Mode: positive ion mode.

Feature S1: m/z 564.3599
w, 0-10%:
144.0733; 177.1119 [C8H17O4+]; 436.2535; 145.0858 [C7H13O3+]; 59.0489 [C3H7O+]; 155.0702 [C8H11O3+]; 275.1490 [C13H23O6+]; 231.1225 [C11H19O5+]; 451.2537 [C21H39O10+]; 115.0752 [C6H11O2+]
m, 10-30%:
87.0438 [C4H7O2+]; 125.0595 [C7H9O2+]; 73.0281 [C3H5O2+]; 101.0594 [C5H9O2+]; 103.0750 [C5H11O2+]; 113.0594 [C6H9O2+]; 131.0700 [C6H11O3+]; 71.0488 [C4H7O+]
s, 30-70%:
89.0594 [C4H9O2+]; 133.0857 [C6H13O3+]; 99.0437 [C5H7O2+]
vs, 70-100%:
143.0701 [C7H11O3+]
-> Likely formula C24H50O13 ([M+NH4]+, ion C24H54NO13+). Likely class: Organooxygen compounds. Estimated probability 0.94. RT = 5.4 min.
Structure candidates for C24H50O13 [M+NH4]+, most likely first: 0.20 dodecaethylene glycol, OCCOCCOCCOCCOCCOCCOCCOCCOCCOCCOCCOCCO; 0.80 none of these

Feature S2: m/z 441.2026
w, 0-10%:
145.0280 [C9H5O2+]; 133.0854; 115.0748 [C6H11O2+]; 248.1275 [C14H18NO3+]; 59.0488; 75.0437; 72.0804; 173.1167; 117.0902; 57.0333; 103.0745; 97.0642; 147.1003; 424.1713; 291.1321; 317.1425; 191.1260; 113.0589; 431.9947
m, 10-30%:
441.2002 [C24H29N2O6+ (precursor)]
s, 30-70%:
265.1541 [C14H21N2O3+]
vs, 70-100%:
177.0541 [C10H9O3+]
-> Likely formula C24H28N2O6 ([M+H]+, ion C24H29N2O6+). Estimated probability 0.98. RT = 5.4 min.
Structure candidates for C24H28N2O6 [M+H]+, most likely first: 0.30 Diferuloyl putrescine, COc1cc(C=CC(=O)NCCCCNC(=O)C=Cc2ccc(O)c(OC)c2)ccc1O; 0.10 COc1cc(C=CC(=O)N(CCCCN)C(=O)C=Cc2ccc(O)c(OC)c2)ccc1O; 0.03 COc1cc(C=CC(=O)NCCCCCNC(=O)C=Cc2ccc(O)c(O)c2)ccc1O (in silico); 0.57 none of these

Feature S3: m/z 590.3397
w, 0-10%:
59.0488 [C3H7O+]; 175.0959; 89.0592; 133.0855; 115.0749; 143.0698
m, 10-30%:
87.0436 [C4H7O2+]; 99.0435 [C5H7O2+]; 131.0698 [C6H11O3+]; 161.0803 [C7H13O4+]
vs, 70-100%:
117.0541 [C5H9O3+]
-> Likely formula C25H48O14 ([M+NH4]+, ion C25H52NO14+). Likely class: Carboxylic acids and derivatives. Estimated probability 0.97. RT = 5.5 min.
Structure candidates for C25H48O14 [M+NH4]+, most likely first: 0.26 COC(=O)CCOCCOCCOCCOCCOCCOCCOCCOCCOCCOCCC(=O)O; 0.05 CC(=O)OCCOCCOCCOCCOCCOCCOCCOCCOCCOCCOCCC(=O)O; 0.03 COC(=O)CCOCCOCCOCCOCCOCCOCCOCCOCCOCCOCC(=O)OC; 0.66 none of these

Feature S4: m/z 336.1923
w, 0-10%:
179.0810 [C9H11N2O2+]; 302.1629
m, 10-30%:
319.1611; 197.0915 [C9H13N2O3+]; 275.1747 [C16H23N2O2+]; 301.1530 [C17H21N2O3+]; 273.1597 [C16H21N2O2+]; 167.0940 [C9H13NO2+•]; 181.0966 [C9H13N2O2+]; 233.1280 [C13H17N2O2+]; 303.1578 [C16H21N3O3+•]; 246.1341; 319.1974; 304.1891; 149.0712 [C8H9N2O+]; 318.2076; 147.0548 [C8H7N2O+]
s, 30-70%:
115.0748 [C6H11O2+]; 274.1672 [C16H22N2O2+•]; 291.1697 [C16H23N2O3+]
vs, 70-100%:
336.1916 [C17H26N3O4+ (precursor)]; 318.1797 [C17H24N3O3+]
-> Likely formula C17H25N3O4 ([M+H]+, ion C17H26N3O4+). Estimated probability 0.76. RT = 5.8 min

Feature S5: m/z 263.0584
w, 0-10%:
246.0505; 210.0783; 227.0810
s, 30-70%:
245.0472 [C13H10ClN2O+]
vs, 70-100%:
263.0579 [C13H12ClN2O2+ (precursor)]
-> Best structure, with high confidence: Clonixin, Cc1c(Cl)cccc1Nc1ncccc1C(=O)O (C13H11ClN2O2, [M+H]+). Estimated probability 0.94. RT = 5.9 min.
Structure candidates for C13H11ClN2O2 [M+H]+, most likely first: 0.94 Clonixin, Cc1c(Cl)cccc1Nc1ncccc1C(=O)O; 0.06 none of these

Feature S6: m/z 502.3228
w, 0-10%:
177.1118 [C8H17O4+]; 103.0748 [C5H11O2+]; 103.0384 [C4H7O3+]; 131.0699 [C6H11O3+]; 218.1382 [C10H20NO4+]; 377.1706; 359.1562; 484.2348; 73.0642; 117.0535; 147.1006; 175.0949; 347.1569; 339.1514; 203.1270; 59.0488; 117.0902; 115.0744
m, 10-30%:
89.0593 [C4H9O2+]; 87.0436 [C4H7O2+]
s, 30-70%:
133.0854 [C6H13O3+]
vs, 70-100%:
159.1012 [C8H15O3+]
-> Likely formula C22H44O11 ([M+NH4]+, ion C22H48NO11+). Likely class: Carboxylic acids and derivatives. Estimated probability 0.97. RT = 6.0 min.
Structure candidates for C22H44O11 [M+NH4]+, most likely first: 0.14 CCCCOC(=O)COCCOCCOCCOCCOCCOCCOCCOCCO (in silico); 0.04 C=COCCOCCOCCOCCOCCOCCOCCOCCOCCOCCO; 0.82 none of these

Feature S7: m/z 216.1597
w, 0-10%:
170.1896; 174.0901; 142.1588; 184.1332; 188.0694; 188.1048
m, 10-30%:
198.2214; 86.0960 [C5H12N+]; 174.1485 [C9H20NO2+]
s, 30-70%:
128.1067 [C7H14NO+ (*CN(CCCC)C(C)=O)]
vs, 70-100%:
170.1172 [C9H16NO2+]
-> Best structure, with high confidence: Ethyl 3-(N-butylacetamido)propionate, CCCCN(CCC(=O)OCC)C(C)=O (C11H21NO3, [M+H]+). Likely class: Carboxylic acids and derivatives. Estimated probability 0.93. RT = 6.1 min.
Structure candidates for C11H21NO3 [M+H]+, most likely first: 0.93 Ethyl 3-(N-butylacetamido)propionate, CCCCN(CCC(=O)OCC)C(C)=O; 0.07 none of these

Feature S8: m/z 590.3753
w, 0-10%:
103.0386 [C4H7O3+]; 177.1119 [C8H17O4+]; 131.0703; 163.0965; 203.1275; 107.0702; 175.0965; 97.0648; 191.0930; 117.0906
m, 10-30%:
133.0857 [C6H13O3+]; 89.0593 [C4H9O2+]; 87.0437 [C4H7O2+]
vs, 70-100%:
159.1013 [C8H15O3+]
-> Likely formula C26H52O13 ([M+NH4]+, ion C26H56NO13+). Likely class: Carboxylic acids and derivatives. Estimated probability 0.99. RT = 6.2 min.
Structure candidates for C26H52O13 [M+NH4]+, most likely first: 0.14 CCCCOC(=O)COCCOCCOCCOCCOCCOCCOCCOCCOCCOCCO (in silico); 0.86 none of these

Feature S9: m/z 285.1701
w, 0-10%:
107.0850 [C8H11+]; 161.0953; 267.1396; 107.0700; 133.0644; 253.1555; 223.1332; 225.1292; 109.0642; 239.1456; 197.1171
m, 10-30%:
179.1061 [C11H15O2+]; 89.0592 [C4H9O2+]; 133.0856 [C6H13O3+]
vs, 70-100%:
135.0799 [C9H11O+]
-> Likely formula C15H24O5 ([M+H]+, ion C15H25O5+). Estimated probability 0.99. RT = 6.2 min.
Structure candidates for C15H24O5 [M+H]+, most likely first: 0.14 CC1=CC2OCCOCCOCCOCCOC2C=C1; 0.11 2-[2-[2-[2-(3-methylphenoxy)ethoxy]ethoxy]ethoxy]ethanol, Cc1cccc(OCCOCCOCCOCCO)c1; 0.11 2-[2-[2-[2-(4-methylphenoxy)ethoxy]ethoxy]ethoxy]ethanol, Cc1ccc(OCCOCCOCCOCCO)cc1; 0.64 none of these

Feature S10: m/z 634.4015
w, 0-10%:
103.0385 [C4H7O3+]; 177.1117; 131.0699; 163.0960; 203.1264; 107.0699; 97.0644; 207.1215; 175.0957; 117.0899; 221.1365; 103.0746
m, 10-30%:
89.0592 [C4H9O2+]; 133.0855 [C6H13O3+]; 87.0436 [C4H7O2+]
vs, 70-100%:
159.1011 [C8H15O3+]
-> Likely formula C28H56O14 ([M+NH4]+, ion C28H60NO14+). Likely class: Carboxylic acids and derivatives. Estimated probability 1.00. RT = 6.3 min.
Structure candidates for C28H56O14 [M+NH4]+, most likely first: 0.14 CCCCOC(=O)COCCOCCOCCOCCOCCOCCOCCOCCOCCOCCOCCO (in silico); 0.04 CC(C)(C)OC(=O)COCCOCCOCCOCCOCCOCCOCCOCCOCCOCCOCCO; 0.82 none of these

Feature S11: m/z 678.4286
w, 0-10%:
103.0388 [C4H7O3+]; 177.1123 [C8H17O4+]; 163.0968; 203.1282; 107.0704; 131.0703; 154.0968; 645.0895; 231.2801; 429.7625; 594.2714; 350.1529; 481.3840; 130.1432; 250.1130; 58.9733; 52.9351; 133.1484
m, 10-30%:
89.0592 [C4H9O2+]; 133.0855 [C6H13O3+]; 87.0435 [C4H7O2+]
vs, 70-100%:
159.1012 [C8H15O3+]
-> Likely formula C30H60O15 ([M+NH4]+, ion C30H64NO15+). Estimated probability 0.99. RT = 6.4 min

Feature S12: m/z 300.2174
w, 0-10%:
85.0279 [C4H5O2+]; 287.9987; 268.2010; 139.1109; 124.0394; 282.1833; 151.0099; 130.0847; 157.1231; 281.9420; 210.9266; 82.9868; 137.9704
s, 30-70%:
300.2215; 241.1429 [C13H21O4+]
vs, 70-100%:
99.0436 [C5H7O2+]
-> Composition C16H30NO4+; not identified further. Likely class: Fatty Acyls. Estimated probability 1.00. RT = 6.4 min.
Structure candidates for C16H30NO4 [M]+, most likely first: 0.24 [4-carboxy-3-[(E)-oct-2-enoyl]oxybutyl]-trimethylazanium, CCCCCC=CC(=O)OC(CC[N+](C)(C)C)CC(=O)O; 0.76 none of these

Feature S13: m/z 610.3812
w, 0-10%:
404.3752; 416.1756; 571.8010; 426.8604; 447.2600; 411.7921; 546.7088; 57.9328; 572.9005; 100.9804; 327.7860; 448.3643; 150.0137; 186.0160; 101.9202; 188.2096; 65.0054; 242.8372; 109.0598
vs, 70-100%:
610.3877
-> Unassigned. RT = 6.4 min

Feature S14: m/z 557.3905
w, 0-10%:
175.1319 [C9H19O3+]; 249.1679 [C12H25O5+]; 345.1818; 73.0643 [C4H9O+]; 231.1581 [C12H23O4+]; 69.0696 [C5H9+]; 93.0540 [C3H9O3+]; 393.8173
m, 10-30%:
191.1275 [C9H19O4+]; 99.0800 [C6H11O+]; 73.0281 [C3H5O2+]; 97.0643 [C6H9O+]; 91.0387 [C3H7O3+]; 131.0697 [C6H11O3+]
s, 30-70%:
75.0436 [C3H7O2+]; 59.0488 [C3H7O+]; 117.0906 [C6H13O2+]; 173.1166 [C9H17O3+]; 57.0332 [C3H5O+]; 113.0593 [C6H9O2+]
vs, 70-100%:
133.0855 [C6H13O3+]; 115.0749 [C6H11O2+]
-> Likely formula C27H56O11 ([M+H]+, ion C27H57O11+). Estimated probability 0.95. RT = 6.5 min

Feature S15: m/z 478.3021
w, 0-10%:
161.0957 [C11H13O+]; 182.1178 [C10H16NO2+]; 223.1333; 432.2842; 115.0751 [C6H11O2+]; 87.0438 [C4H7O2+]; 177.1136; 163.1120 [C11H15O+]
m, 10-30%:
179.1061 [C11H15O2+]; 133.0856 [C6H13O3+]; 89.0592 [C4H9O2+]
s, 30-70%:
135.0801 [C9H11O+]
vs, 70-100%:
478.2983 [C23H44NO9+ (precursor)]
-> Likely formula C23H40O9 ([M+NH4]+, ion C23H44NO9+). Estimated probability 0.94. RT = 6.7 min.
Structure candidates for C23H40O9 [M+NH4]+, most likely first: 0.10 Cc1cccc(OCCOCCOCCOCCOCCOCCOCCOCCO)c1; 0.05 Cc1ccc(OCCOCCOCCOCCOCCOCCOCCOCCO)cc1 (in silico); 0.85 none of these

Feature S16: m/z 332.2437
w, 0-10%:
314.2328 [C17H32NO4+]; 300.2188; 70.0652 [C4H8N+]; 245.1746
m, 10-30%:
106.0858 [C4H12NO2+]
vs, 70-100%:
88.0753 [C4H10NO+]; 271.1899 [C15H27O4+]
-> Likely formula C17H33NO5 ([M+H]+, ion C17H34NO5+). Estimated probability 1.00. RT = 6.8 min.
Structure candidates for C17H33NO5 [M+H]+, most likely first: 0.21 O=C(O)CCCCCCCCCCCC(=O)OCCNCCO (in silico); 0.79 none of these

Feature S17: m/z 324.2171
w, 0-10%:
171.0648; 129.0692; 287.9998; 91.0545; 158.1185; 301.0066; 160.8636; 117.0549; 131.0861
m, 10-30%:
265.1430 [C15H21O4+]
vs, 70-100%:
99.0436 [C5H7O2+]
-> Composition C18H30NO4+; not identified further. Estimated probability 1.00. RT = 6.9 min

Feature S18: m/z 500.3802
w, 0-10%:
375.1899; 115.0745 [C6H11O2+]; 233.1737 [C12H25O4+]; 317.1833; 175.0949; 99.0795 [C6H11O+]; 89.0589; 330.2805; 218.0403; 251.1822; 101.0957; 455.2146; 146.0888; 57.0334
m, 10-30%:
194.1172 [C11H16NO2+]; 175.1326 [C9H19O3+]
s, 30-70%:
59.0488 [C3H7O+]; 117.0542 [C5H9O3+]; 145.0856 [C7H13O3+]; 73.0644 [C4H9O+]
vs, 70-100%:
131.0699 [C6H11O3+]; 117.0906 [C6H13O2+]
-> Composition C24H54NO9+; not identified further. Likely class: Organooxygen compounds. Estimated probability 0.98. RT = 7.1 min

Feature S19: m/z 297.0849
w, 0-10%:
280.0768; 277.0780 [C14H11F2N2O2+]
m, 10-30%:
279.0736 [C14H10F3N2O+]
vs, 70-100%:
297.0843 [C14H12F3N2O2+ (precursor)]
-> Best structure, with high confidence: Flunixin, Cc1c(Nc2ncccc2C(=O)O)cccc1C(F)(F)F (C14H11F3N2O2, [M+H]+). Estimated probability 0.96. RT = 7.2 min.
Structure candidates for C14H11F3N2O2 [M+H]+, most likely first: 0.96 Flunixin, Cc1c(Nc2ncccc2C(=O)O)cccc1C(F)(F)F; 0.04 none of these

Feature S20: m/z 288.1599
w, 0-10%:
137.0594 [C8H9O2+]; 279.0229; 112.0753 [C6H10NO+]; 263.9984; 175.0747; 265.0059; 86.0958; 282.0105; 277.0074; 283.0169; 84.0802; 279.0900; 151.0985; 260.0287; 269.0003
s, 30-70%:
203.0700 [C12H11O3+]
vs, 70-100%:
288.1592 [C17H22NO3+ (precursor)]
-> Composition C17H22NO3+; not identified further. Estimated probability 1.00. RT = 7.4 min

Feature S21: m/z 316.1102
w, 0-10%:
121.0645 [C8H9O+]; 242.2118; 284.2007; 292.0304; 298.2172; 299.0999; 256.1336; 127.1235
m, 10-30%:
257.1747
s, 30-70%:
161.0959 [C11H13O+]
vs, 70-100%:
316.1079 [C18H19ClNO2+ (precursor)]; 138.9942 [C7H4ClO+]; 99.0437 [C5H7O2+]
-> Best ion formula, uncertain: C18H19ClNO2+. Estimated probability 0.81. RT = 7.6 min

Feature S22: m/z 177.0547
w, 0-10%:
149.0959; 149.1321; 135.1163; 149.0589 [C9H9O2+]; 131.0851; 135.0800; 93.0693 [C7H9+]; 121.0644 [C8H9O+]; 133.1005; 95.0850; 117.0695; 153.0683; 81.0696; 105.0698; 163.0394
m, 10-30%:
145.0280 [C9H5O2+]; 121.1006; 159.0798; 159.1165; 107.0851
s, 30-70%:
177.0550 [C10H9O3+ (precursor)]
vs, 70-100%:
149.0229 [C8H5O3+]
-> Composition C10H9O3+; not identified further. Estimated probability 0.96. RT = 7.8 min.
Structure candidates for C10H10O4 [M+H-H2O]+, most likely first: 0.19 Monoethyl phthalate, CCOC(=O)c1ccccc1C(=O)O; 0.81 none of these

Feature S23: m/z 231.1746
w, 0-10%:
213.1635 [C16H21+]; 162.0991; 147.1165 [C11H15+]; 175.1114 [C12H15O+]; 189.1271 [C13H17O+]; 185.1321 [C14H17+]; 133.1009 [C10H13+]; 171.1167 [C13H15+]; 173.1322; 157.1008
m, 10-30%:
161.0957 [C11H13O+]
vs, 70-100%:
231.1738 [C16H23O+ (precursor)]
-> Composition C16H23O+; not identified further. Estimated probability 0.99. RT = 8.0 min

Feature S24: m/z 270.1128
m, 10-30%:
210.0909 [C14H12NO+]
s, 30-70%:
270.1120 [C16H16NO3+ (precursor)]
vs, 70-100%:
105.0330 [C7H5O+]
-> Composition C16H16NO3+; not identified further. Estimated probability 0.99. RT = 8.1 min

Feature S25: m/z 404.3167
w, 0-10%:
287.7142; 93.9966; 178.1700
m, 10-30%:
389.0826; 99.0434 [C5H7O2+]; 355.2621 [C24H35O2+]; 374.0569; 325.2711; 361.0862; 337.2489; 352.8346; 343.2826; 346.0598; 64.9289; 372.2125; 172.8063
s, 30-70%:
404.3185 [C25H42NO3+ (precursor)]; 115.0748 [C6H11O2+]; 106.0854 [C4H12NO2+]
vs, 70-100%:
88.0753 [C4H10NO+]
-> Composition C25H42NO3+; not identified further. Estimated probability 0.91. RT = 8.1 min

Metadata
Source given for the study: environmental samples
Acquired on: LTQ Orbitrap Elite
Setting: river water (Tijuana River)
Material: seawater or river water
Method: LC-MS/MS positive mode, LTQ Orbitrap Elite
Site: Tijuana River
Extract: PPL solid-phase extraction
Latitude and longitude as deposited: 32.55 N, 117.08 W
Dataset: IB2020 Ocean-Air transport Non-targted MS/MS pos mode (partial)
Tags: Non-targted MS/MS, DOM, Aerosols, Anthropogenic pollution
